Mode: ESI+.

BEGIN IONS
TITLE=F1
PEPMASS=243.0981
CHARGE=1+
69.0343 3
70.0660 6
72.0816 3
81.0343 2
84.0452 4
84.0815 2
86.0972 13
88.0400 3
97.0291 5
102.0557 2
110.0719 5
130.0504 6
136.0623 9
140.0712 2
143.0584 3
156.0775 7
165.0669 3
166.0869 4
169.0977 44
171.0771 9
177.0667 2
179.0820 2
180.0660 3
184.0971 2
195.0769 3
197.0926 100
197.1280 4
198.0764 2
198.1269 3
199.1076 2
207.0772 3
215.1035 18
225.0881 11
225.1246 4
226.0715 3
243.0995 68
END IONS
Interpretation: Tentative composition C10H15N2O5+. Likely class: Carboxylic acids and derivatives. Eluted at 5.2 min.
Peak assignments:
  70.0660 = C4H8N+
  86.0972 = C5H12N+
  97.0291 = C5H5O2+
  130.0504 = C5H8NO3+
  169.0977 = C8H13N2O2+ (C2H2O3 lost)
  171.0771 = C7H11N2O3+ (C3H4O2 lost)
  197.0926 = C9H13N2O3+ (CH2O2 lost)
  215.1035 = C9H15N2O4+ (CO lost)
  225.0881 = C10H13N2O4+ (H2O lost)
  243.0995 = C10H15N2O5+ (precursor)

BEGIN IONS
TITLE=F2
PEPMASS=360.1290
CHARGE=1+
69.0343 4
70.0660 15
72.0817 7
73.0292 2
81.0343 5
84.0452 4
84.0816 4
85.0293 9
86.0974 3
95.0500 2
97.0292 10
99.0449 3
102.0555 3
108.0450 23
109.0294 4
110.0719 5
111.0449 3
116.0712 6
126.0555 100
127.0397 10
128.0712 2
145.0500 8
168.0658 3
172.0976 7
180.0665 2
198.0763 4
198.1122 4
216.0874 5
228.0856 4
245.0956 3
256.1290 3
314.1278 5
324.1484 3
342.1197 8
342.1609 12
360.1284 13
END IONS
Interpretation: Ion C15H22NO9+, likely [M+H]+ of C15H21NO9; structure open. Eluted at 5.2 min.
Peak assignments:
  69.0343 = C4H5O+
  70.0660 = C4H8N+
  72.0817 = C4H10N+
  81.0343 = C5H5O+
  84.0452 = C4H6NO+
  84.0816 = C5H10N+
  85.0293 = C4H5O2+
  97.0292 = C5H5O2+
  108.0450 = C6H6NO+
  109.0294 = C6H5O2+
  116.0712 = C5H10NO2+
  126.0555 = C6H8NO2+
  127.0397 = C6H7O3+
  145.0500 = C6H9O4+
  172.0976 = C8H14NO3+
  198.0763 = C9H12NO4+
  216.0874 = C9H14NO5+
  342.1197 = C15H20NO8+ (H2O lost)
  360.1284 = C15H22NO9+ (precursor)

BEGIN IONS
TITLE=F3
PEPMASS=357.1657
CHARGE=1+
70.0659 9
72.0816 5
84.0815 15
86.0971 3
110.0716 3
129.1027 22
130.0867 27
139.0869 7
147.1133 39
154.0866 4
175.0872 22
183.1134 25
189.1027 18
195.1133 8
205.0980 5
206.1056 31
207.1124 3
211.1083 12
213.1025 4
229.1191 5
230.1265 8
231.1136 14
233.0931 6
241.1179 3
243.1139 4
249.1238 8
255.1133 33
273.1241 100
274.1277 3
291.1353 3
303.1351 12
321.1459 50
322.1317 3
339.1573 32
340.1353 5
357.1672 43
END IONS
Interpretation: Composition C16H25N2O7+; not identified further. Eluted at 5.2 min.
Peak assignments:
  70.0659 = C4H8N+
  72.0816 = C4H10N+
  84.0815 = C5H10N+
  129.1027 = C6H13N2O+
  130.0867 = C6H12NO2+
  139.0869 = C7H11N2O+
  147.1133 = C6H15N2O2+
  154.0866 = C8H12NO2+
  175.0872 = C10H11N2O+
  183.1134 = C9H15N2O2+
  189.1027 = C11H13N2O+
  195.1133 = C10H15N2O2+
  205.0980 = C11H13N2O2+
  206.1056 = C11H14N2O2+•
  211.1083 = C10H15N2O3+
  229.1191 = C10H17N2O4+
  231.1136 = C13H15N2O2+
  243.1139 = C14H15N2O2+
  249.1238 = C13H17N2O3+
  255.1133 = C15H15N2O2+
  273.1241 = C15H17N2O3+ (CH8O4 lost)
  303.1351 = C16H19N2O4+ (3 H2O lost)
  321.1459 = C16H21N2O5+ (2 H2O lost)
  339.1573 = C16H23N2O6+ (H2O lost)
  357.1672 = C16H25N2O7+ (precursor)

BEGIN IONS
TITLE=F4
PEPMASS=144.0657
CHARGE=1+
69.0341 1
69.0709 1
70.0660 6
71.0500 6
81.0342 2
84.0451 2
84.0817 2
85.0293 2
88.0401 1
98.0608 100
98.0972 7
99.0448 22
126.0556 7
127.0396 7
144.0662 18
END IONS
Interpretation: Composition C6H10NO3+; not identified further. Eluted at 5.2 min.
Peak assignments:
  70.0660 = C4H8N+ (C2H2O3 lost)
  71.0500 = C4H7O+ (C2H3NO2 lost)
  98.0608 = C5H8NO+ (CH2O2 lost)
  99.0448 = C5H7O2+ (CH3NO lost)
  126.0556 = C6H8NO2+ (H2O lost)
  127.0396 = C6H7O3+ (NH3 lost)
  144.0662 = C6H10NO3+ (precursor)

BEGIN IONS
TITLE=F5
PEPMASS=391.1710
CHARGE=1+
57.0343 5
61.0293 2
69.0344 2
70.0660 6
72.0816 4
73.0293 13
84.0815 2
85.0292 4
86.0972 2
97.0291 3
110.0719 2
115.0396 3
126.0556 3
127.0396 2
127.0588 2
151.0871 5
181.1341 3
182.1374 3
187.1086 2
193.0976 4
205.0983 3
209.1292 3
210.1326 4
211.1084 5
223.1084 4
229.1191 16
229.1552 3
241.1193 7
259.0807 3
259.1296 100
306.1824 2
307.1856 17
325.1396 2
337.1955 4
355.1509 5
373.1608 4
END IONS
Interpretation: Ion C16H27N2O9+, likely [M+H]+ of C16H26N2O9; structure open. Eluted at 5.2 min.
Peak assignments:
  57.0343 = C3H5O+
  70.0660 = C4H8N+
  72.0816 = C4H10N+
  73.0293 = C3H5O2+
  151.0871 = C8H11N2O+
  193.0976 = C10H13N2O2+
  211.1084 = C10H15N2O3+
  223.1084 = C11H15N2O3+
  229.1191 = C10H17N2O4+
  241.1193 = C11H17N2O4+
  259.1296 = C11H19N2O5+
  355.1509 = C16H23N2O7+ (2 H2O lost)

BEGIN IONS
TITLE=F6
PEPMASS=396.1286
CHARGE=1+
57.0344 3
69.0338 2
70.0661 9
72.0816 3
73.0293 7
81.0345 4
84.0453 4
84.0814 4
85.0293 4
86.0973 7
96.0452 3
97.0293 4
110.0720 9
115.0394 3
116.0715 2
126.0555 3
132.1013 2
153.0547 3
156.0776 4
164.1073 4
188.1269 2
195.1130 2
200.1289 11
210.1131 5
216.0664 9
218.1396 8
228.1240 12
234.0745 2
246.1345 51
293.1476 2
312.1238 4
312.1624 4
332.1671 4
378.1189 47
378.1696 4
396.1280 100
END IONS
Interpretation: Unknown. Eluted at 5.2 min.

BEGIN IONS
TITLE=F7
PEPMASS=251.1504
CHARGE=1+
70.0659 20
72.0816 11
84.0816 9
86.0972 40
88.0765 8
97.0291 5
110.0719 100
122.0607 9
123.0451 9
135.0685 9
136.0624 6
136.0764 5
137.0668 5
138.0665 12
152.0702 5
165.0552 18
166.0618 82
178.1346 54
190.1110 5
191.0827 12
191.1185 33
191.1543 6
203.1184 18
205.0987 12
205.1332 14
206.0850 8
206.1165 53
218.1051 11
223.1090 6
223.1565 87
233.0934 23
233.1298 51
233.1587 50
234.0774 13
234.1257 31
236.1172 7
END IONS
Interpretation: Unassigned. Eluted at 5.2 min.

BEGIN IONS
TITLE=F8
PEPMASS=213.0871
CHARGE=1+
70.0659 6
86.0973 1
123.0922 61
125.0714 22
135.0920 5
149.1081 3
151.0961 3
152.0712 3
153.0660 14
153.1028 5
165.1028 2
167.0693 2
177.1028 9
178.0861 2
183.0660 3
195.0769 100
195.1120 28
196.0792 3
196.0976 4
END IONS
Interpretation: Composition C9H13N2O4+; not identified further. Possibly formed in the source. Eluted at 5.3 min.
Peak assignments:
  70.0659 = C4H8N+
  123.0922 = C7H11N2+ (C2H2O4 lost)
  125.0714 = C6H9N2O+ (C3H4O3 lost)
  135.0920 = C8H11N2+ (CH2O4 lost)
  153.0660 = C7H9N2O2+ (C2H4O2 lost)
  195.0769 = C9H11N2O3+ (H2O lost)

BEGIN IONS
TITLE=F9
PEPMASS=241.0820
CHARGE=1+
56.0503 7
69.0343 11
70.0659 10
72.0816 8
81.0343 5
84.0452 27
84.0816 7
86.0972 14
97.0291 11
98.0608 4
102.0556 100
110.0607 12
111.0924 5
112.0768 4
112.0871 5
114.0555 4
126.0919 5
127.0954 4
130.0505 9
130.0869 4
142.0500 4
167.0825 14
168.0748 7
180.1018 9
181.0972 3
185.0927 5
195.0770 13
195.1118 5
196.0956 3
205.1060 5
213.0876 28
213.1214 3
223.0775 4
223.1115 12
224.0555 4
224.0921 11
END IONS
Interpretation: Composition C10H13N2O5+; not identified further. Eluted at 5.3 min.
Peak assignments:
  56.0503 = C3H6N+
  69.0343 = C4H5O+
  70.0659 = C4H8N+
  72.0816 = C4H10N+
  81.0343 = C5H5O+
  84.0452 = C4H6NO+
  84.0816 = C5H10N+
  97.0291 = C5H5O2+
  98.0608 = C5H8NO+
  102.0556 = C4H8NO2+
  110.0607 = C6H8NO+
  111.0924 = C6H11N2+
  126.0919 = C7H12NO+
  130.0505 = C5H8NO3+
  167.0825 = C8H11N2O2+ (C2H2O3 lost)
  185.0927 = C8H13N2O3+ (C2O2 lost)
  195.0770 = C9H11N2O3+ (CH2O2 lost)
  213.0876 = C9H13N2O4+ (CO lost)

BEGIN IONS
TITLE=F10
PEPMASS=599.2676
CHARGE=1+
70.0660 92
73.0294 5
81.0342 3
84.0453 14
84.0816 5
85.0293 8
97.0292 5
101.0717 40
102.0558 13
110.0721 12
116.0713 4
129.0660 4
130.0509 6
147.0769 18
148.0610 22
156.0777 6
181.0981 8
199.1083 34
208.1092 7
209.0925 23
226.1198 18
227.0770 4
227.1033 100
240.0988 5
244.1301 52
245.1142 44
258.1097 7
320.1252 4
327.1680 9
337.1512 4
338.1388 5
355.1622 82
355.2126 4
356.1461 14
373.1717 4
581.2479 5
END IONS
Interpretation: Ion C25H39N6O11+, likely [M+H]+ of C25H38N6O11; structure open. Eluted at 5.3 min.
Peak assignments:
  70.0660 = C4H8N+
  73.0294 = C3H5O2+
  84.0453 = C4H6NO+
  84.0816 = C5H10N+
  85.0293 = C4H5O2+
  97.0292 = C5H5O2+
  101.0717 = C4H9N2O+
  102.0558 = C4H8NO2+
  110.0721 = C5H8N3+
  129.0660 = C5H9N2O2+
  130.0509 = C5H8NO3+
  147.0769 = C5H11N2O3+
  148.0610 = C5H10NO4+
  156.0777 = C6H10N3O2+
  181.0981 = C9H13N2O2+
  199.1083 = C9H15N2O3+
  208.1092 = C10H14N3O2+
  209.0925 = C10H13N2O3+
  226.1198 = C10H16N3O3+
  227.1033 = C10H15N2O4+
  240.0988 = C10H14N3O4+
  244.1301 = C10H18N3O4+
  245.1142 = C10H17N2O5+
  258.1097 = C10H16N3O5+
  320.1252 = C15H18N3O5+
  327.1680 = C14H23N4O5+
  356.1461 = C15H22N3O7+
  373.1717 = C14H29O11+

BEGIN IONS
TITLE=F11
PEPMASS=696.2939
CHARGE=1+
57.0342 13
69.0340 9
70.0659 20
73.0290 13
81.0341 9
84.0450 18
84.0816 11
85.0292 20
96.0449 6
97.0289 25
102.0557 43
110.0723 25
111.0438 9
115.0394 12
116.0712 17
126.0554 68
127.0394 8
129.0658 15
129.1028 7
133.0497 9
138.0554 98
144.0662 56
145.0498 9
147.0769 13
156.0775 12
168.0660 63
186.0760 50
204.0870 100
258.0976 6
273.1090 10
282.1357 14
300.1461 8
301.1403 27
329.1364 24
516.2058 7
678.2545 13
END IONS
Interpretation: Ion C27H46N5O16+, likely [M+H]+ of C27H45N5O16; structure open. Eluted at 5.3 min.
Peak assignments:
  57.0342 = C3H5O+
  69.0340 = C4H5O+
  70.0659 = C4H8N+
  73.0290 = C3H5O2+
  81.0341 = C5H5O+
  84.0450 = C4H6NO+
  84.0816 = C5H10N+
  85.0292 = C4H5O2+
  96.0449 = C5H6NO+
  97.0289 = C5H5O2+
  102.0557 = C4H8NO2+
  110.0723 = C5H8N3+
  111.0438 = C6H7O2+
  115.0394 = C5H7O3+
  116.0712 = C5H10NO2+
  126.0554 = C6H8NO2+
  127.0394 = C6H7O3+
  129.0658 = C5H9N2O2+
  129.1028 = C6H13N2O+
  133.0497 = C5H9O4+
  138.0554 = C7H8NO2+
  144.0662 = C6H10NO3+
  145.0498 = C6H9O4+
  147.0769 = C5H11N2O3+
  156.0775 = C6H10N3O2+
  168.0660 = C8H10NO3+
  186.0760 = C8H12NO4+
  204.0870 = C8H14NO5+
  258.0976 = C11H16NO6+
  273.1090 = C11H17N2O6+
  301.1403 = C13H21N2O6+
  329.1364 = C14H21N2O7+
  516.2058 = C18H34N3O14+

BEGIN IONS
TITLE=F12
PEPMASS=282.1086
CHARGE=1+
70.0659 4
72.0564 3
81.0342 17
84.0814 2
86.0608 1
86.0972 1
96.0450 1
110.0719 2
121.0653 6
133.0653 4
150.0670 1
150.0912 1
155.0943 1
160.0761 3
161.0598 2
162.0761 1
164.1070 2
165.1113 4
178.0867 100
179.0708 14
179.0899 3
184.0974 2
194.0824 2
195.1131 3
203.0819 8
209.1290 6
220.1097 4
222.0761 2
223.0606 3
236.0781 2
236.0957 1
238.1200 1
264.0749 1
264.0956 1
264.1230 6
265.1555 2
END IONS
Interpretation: Tentative composition C12H16N3O5+. Eluted at 5.3 min.
Peak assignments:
  81.0342 = C5H5O+
  121.0653 = C8H9O+
  178.0867 = C10H12NO2+
  179.0708 = C10H11O3+
  203.0819 = C11H11N2O2+ (CH5NO3 lost)

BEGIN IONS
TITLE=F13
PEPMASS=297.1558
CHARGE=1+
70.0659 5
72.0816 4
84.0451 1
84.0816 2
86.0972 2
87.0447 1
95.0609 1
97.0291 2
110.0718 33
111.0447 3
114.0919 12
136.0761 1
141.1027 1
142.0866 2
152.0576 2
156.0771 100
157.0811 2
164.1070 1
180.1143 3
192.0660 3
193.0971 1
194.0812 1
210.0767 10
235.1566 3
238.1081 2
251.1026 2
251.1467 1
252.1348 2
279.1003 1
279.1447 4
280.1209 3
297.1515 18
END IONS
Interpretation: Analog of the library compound (CCCCC(=O)NC(Cc1c[nH]cn1)C(=O)O); mass difference +57.0215, +C2H3NO. Likely C13H20N4O4, observed as [M+H]+. The scaffold is a hypothesis. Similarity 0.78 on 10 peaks. Eluted at 5.3 min.
Peak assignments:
  72.0816 = C4H10N+
  84.0816 = C5H10N+
  86.0972 = C5H12N+
  95.0609 = C5H7N2+
  110.0718 = C5H8N3+
  114.0919 = C6H12NO+
  136.0761 = C8H10NO+
  141.1027 = C7H13N2O+
  142.0866 = C7H12NO2+
  156.0771 = C6H10N3O2+
  193.0971 = C10H13N2O2+
  194.0812 = C10H12NO3+

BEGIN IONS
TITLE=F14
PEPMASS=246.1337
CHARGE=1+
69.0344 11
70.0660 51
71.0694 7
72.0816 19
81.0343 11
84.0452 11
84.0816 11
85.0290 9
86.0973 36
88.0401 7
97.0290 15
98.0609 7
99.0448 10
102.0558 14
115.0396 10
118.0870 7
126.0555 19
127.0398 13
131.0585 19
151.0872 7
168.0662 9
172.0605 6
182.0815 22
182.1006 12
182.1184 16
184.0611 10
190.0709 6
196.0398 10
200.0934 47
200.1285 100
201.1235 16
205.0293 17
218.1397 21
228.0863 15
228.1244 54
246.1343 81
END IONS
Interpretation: Composition C11H20NO5+; not identified further. Eluted at 5.3 min.
Peak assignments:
  69.0344 = C4H5O+
  70.0660 = C4H8N+
  72.0816 = C4H10N+
  81.0343 = C5H5O+
  84.0452 = C4H6NO+
  84.0816 = C5H10N+
  85.0290 = C4H5O2+
  86.0973 = C5H12N+
  88.0401 = C3H6NO2+
  97.0290 = C5H5O2+
  98.0609 = C5H8NO+
  99.0448 = C5H7O2+
  102.0558 = C4H8NO2+
  115.0396 = C5H7O3+
  118.0870 = C5H12NO2+
  126.0555 = C6H8NO2+
  127.0398 = C6H7O3+
  168.0662 = C8H10NO3+ (C3H10O2 lost)
  172.0605 = C7H10NO4+ (C4H10O lost)
  182.0815 = C9H12NO3+ (C2H8O2 lost)
  182.1184 = C10H16NO2+ (CH2O2 + H2O lost)
  184.0611 = C8H10NO4+ (C3H10O lost)
  190.0709 = C7H12NO5+ (C4H8 lost)
  200.0934 = C9H14NO4+ (C2H6O lost)
  200.1285 = C10H18NO3+ (CH2O2 lost)
  218.1397 = C10H20NO4+ (CO lost)
  228.1244 = C11H18NO4+ (H2O lost)
  246.1343 = C11H20NO5+ (precursor)

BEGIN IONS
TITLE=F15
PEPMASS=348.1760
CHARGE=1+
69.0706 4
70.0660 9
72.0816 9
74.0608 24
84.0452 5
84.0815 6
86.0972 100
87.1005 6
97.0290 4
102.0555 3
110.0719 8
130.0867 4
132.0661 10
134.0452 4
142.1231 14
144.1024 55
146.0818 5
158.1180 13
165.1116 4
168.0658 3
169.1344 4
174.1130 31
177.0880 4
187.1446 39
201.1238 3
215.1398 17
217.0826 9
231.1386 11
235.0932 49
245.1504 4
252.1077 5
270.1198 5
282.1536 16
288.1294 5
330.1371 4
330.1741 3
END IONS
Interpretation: Ion C14H26N3O7+, likely [M+H]+ of C14H25N3O7; structure open. Eluted at 5.3 min.
Peak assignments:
  70.0660 = C4H8N+
  72.0816 = C4H10N+
  74.0608 = C3H8NO+
  84.0452 = C4H6NO+
  84.0815 = C5H10N+
  86.0972 = C5H12N+
  110.0719 = C5H8N3+
  130.0867 = C6H12NO2+
  132.0661 = C5H10NO3+
  134.0452 = C4H8NO4+
  142.1231 = C8H16NO+
  144.1024 = C7H14NO2+
  146.0818 = C6H12NO3+
  158.1180 = C8H16NO2+
  174.1130 = C8H16NO3+
  187.1446 = C9H19N2O2+
  215.1398 = C10H19N2O3+
  217.0826 = C8H13N2O5+
  231.1386 = C13H17N3O+•
  235.0932 = C8H15N2O6+
  245.1504 = C11H21N2O4+

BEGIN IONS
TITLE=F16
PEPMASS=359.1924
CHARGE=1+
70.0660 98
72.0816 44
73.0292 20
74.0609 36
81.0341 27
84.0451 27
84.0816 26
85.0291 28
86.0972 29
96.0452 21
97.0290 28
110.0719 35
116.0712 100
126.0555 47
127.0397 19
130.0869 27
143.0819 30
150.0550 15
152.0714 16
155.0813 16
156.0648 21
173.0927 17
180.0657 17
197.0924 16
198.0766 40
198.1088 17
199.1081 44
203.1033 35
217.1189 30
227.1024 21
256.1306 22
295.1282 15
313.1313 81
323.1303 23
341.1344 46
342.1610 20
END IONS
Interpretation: Composition C15H27N4O6+; not identified further. This ion alone may not settle the call. Eluted at 5.3 min.
Peak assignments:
  70.0660 = C4H8N+
  72.0816 = C4H10N+
  73.0292 = C3H5O2+
  74.0609 = C3H8NO+
  81.0341 = C5H5O+
  84.0451 = C4H6NO+
  84.0816 = C5H10N+
  85.0291 = C4H5O2+
  86.0972 = C5H12N+
  96.0452 = C5H6NO+
  97.0290 = C5H5O2+
  110.0719 = C5H8N3+
  116.0712 = C5H10NO2+
  126.0555 = C6H8NO2+
  127.0397 = C6H7O3+
  130.0869 = C6H12NO2+
  143.0819 = C6H11N2O2+
  150.0550 = C8H8NO2+
  152.0714 = C8H10NO2+
  155.0813 = C7H11N2O2+
  156.0648 = C5H8N4O2+•
  173.0927 = C7H13N2O3+
  180.0657 = C9H10NO3+
  197.0924 = C9H13N2O3+
  198.0766 = C9H12NO4+
  198.1088 = C5H16N3O5+
  199.1081 = C9H15N2O3+
  203.1033 = C8H15N2O4+
  217.1189 = C9H17N2O4+
  256.1306 = C11H18N3O4+

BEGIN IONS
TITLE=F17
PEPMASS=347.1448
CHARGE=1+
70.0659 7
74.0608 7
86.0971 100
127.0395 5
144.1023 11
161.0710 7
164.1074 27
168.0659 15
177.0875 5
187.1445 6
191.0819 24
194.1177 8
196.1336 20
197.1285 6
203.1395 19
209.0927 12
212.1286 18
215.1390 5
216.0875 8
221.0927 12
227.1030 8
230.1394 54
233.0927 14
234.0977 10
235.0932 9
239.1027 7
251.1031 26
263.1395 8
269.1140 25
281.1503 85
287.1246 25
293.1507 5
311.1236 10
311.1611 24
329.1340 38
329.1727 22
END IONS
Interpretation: Level 4: C14H22N2O8 | [M+H]+. Eluted at 5.3 min.
Peak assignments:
  70.0659 = C4H8N+
  74.0608 = C3H8NO+
  86.0971 = C5H12N+
  127.0395 = C6H7O3+
  144.1023 = C7H14NO2+
  161.0710 = C9H9N2O+
  164.1074 = C10H14NO+
  168.0659 = C8H10NO3+
  177.0875 = C6H13N2O4+
  187.1445 = C9H19N2O2+
  194.1177 = C11H16NO2+
  196.1336 = C11H18NO2+
  197.1285 = C10H17N2O2+
  203.1395 = C9H19N2O3+
  209.0927 = C10H13N2O3+
  212.1286 = C11H18NO3+
  216.0875 = C9H14NO5+
  221.0927 = C11H13N2O3+
  227.1030 = C10H15N2O4+
  230.1394 = C11H20NO4+
  233.0927 = C12H13N2O3+
  234.0977 = C9H16NO6+
  235.0932 = C8H15N2O6+
  251.1031 = C12H15N2O4+ (C2H8O4 lost)
  269.1140 = C12H17N2O5+ (C2H6O3 lost)
  287.1246 = C12H19N2O6+ (C2H4O2 lost)

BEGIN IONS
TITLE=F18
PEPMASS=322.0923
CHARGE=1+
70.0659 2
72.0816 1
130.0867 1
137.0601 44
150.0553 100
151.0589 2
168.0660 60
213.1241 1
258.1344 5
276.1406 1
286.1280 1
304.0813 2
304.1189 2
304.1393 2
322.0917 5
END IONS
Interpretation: Tentative composition C15H16NO7+. Eluted at 5.3 min.
Peak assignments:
  137.0601 = C8H9O2+
  150.0553 = C8H8NO2+
  168.0660 = C8H10NO3+
  322.0917 = C15H16NO7+ (precursor)

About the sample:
Source given for the study: cereal vinegar sediment (food)
Mass spectrometer: Q Exactive HF-X
Extract: 80% methanol
Material: cereal vinegar sediment
Method: positive mode, HSS T3, Q Exactive HF-X
Data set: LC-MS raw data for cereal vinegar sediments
